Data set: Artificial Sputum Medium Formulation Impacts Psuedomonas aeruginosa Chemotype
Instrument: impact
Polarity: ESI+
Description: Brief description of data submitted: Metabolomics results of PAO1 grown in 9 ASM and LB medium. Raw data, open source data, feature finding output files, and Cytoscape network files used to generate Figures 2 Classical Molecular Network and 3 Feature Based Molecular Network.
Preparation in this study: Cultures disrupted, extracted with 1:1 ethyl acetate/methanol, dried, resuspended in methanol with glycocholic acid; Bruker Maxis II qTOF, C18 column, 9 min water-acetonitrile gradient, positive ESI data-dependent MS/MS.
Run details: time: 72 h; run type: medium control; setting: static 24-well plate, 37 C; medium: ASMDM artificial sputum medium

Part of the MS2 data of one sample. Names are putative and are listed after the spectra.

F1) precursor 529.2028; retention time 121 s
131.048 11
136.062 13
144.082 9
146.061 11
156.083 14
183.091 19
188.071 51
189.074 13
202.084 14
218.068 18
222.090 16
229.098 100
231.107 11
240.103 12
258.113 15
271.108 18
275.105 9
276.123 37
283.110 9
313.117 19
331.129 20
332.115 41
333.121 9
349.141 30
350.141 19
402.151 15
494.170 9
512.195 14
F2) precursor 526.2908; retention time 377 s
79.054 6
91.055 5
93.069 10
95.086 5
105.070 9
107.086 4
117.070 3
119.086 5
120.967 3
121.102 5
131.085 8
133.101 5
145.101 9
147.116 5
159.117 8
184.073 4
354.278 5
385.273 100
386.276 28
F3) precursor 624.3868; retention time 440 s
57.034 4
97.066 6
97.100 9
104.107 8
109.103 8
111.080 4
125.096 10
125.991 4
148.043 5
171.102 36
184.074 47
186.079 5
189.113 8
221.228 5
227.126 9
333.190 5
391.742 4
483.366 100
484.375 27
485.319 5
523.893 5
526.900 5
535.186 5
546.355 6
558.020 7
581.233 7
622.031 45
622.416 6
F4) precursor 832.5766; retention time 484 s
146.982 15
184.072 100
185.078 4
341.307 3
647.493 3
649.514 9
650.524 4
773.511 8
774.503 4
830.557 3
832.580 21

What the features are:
F1 (529.2028): Likely formula C23H32N2O12 ([M+H]+, ion C23H33N2O12+).
Fragment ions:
  402.151 C18H26O10+•
  349.141 C22H21O4+
  332.115 C20H16N2O3+•
  331.129 C17H19N2O5+
  283.110 C21H15O+
  276.123 C15H18NO4+
  275.105 C19H15O2+
  271.108 C15H15N2O3+
  258.113 C15H16NO3+
  229.098 C13H13N2O2+
  222.090 C15H12NO+
  218.068 C11H10N2O3+•
  188.071 C11H10NO2+
  183.091 C12H11N2+
F2 (526.2908): LPE 22:6, C27H44NO7P, [M+H]+; lysophosphatidylethanolamine by its class-specific fragments.
Fragment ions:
  385.273 C25H37O3+
  354.278 C24H36NO+
  159.117 C12H15+
  147.116 C11H15+
  145.101 C11H13+
  133.101 C10H13+
  131.085 C10H11+
  107.086 C8H11+
  105.070 C8H9+
  95.086 C7H11+
  93.069 C7H9+
  91.055 C7H7+
  79.054 C6H7+
F3 (624.3868): Ion formula C30H59NO10P+; adduct and structure open. Likely class: Glycerophospholipids.
Fragment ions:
  546.355 C28H53NO7P+ (C2H6O3 lost)
  484.375 C24H55NO6P+
  483.366 C28H51O6+
  333.190 C16H29O7+
  227.126 C12H19O4+
  184.074 C5H15NO4P+
  125.096 C8H13O+
  104.107 C5H14NO+
  97.100 C7H13+
F4 (832.5766): Likely formula C48H82NO8P ([M+H]+, ion C48H83NO8P+). Likely class: Glycerophospholipids. (p = 0.94).
Fragment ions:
  832.580 C48H83NO8P+ (precursor)
  774.503 C44H73NO8P+ (C4H10 lost)
  773.511 C45H74O8P+ (C3H9N lost)
  184.072 C5H15NO4P+
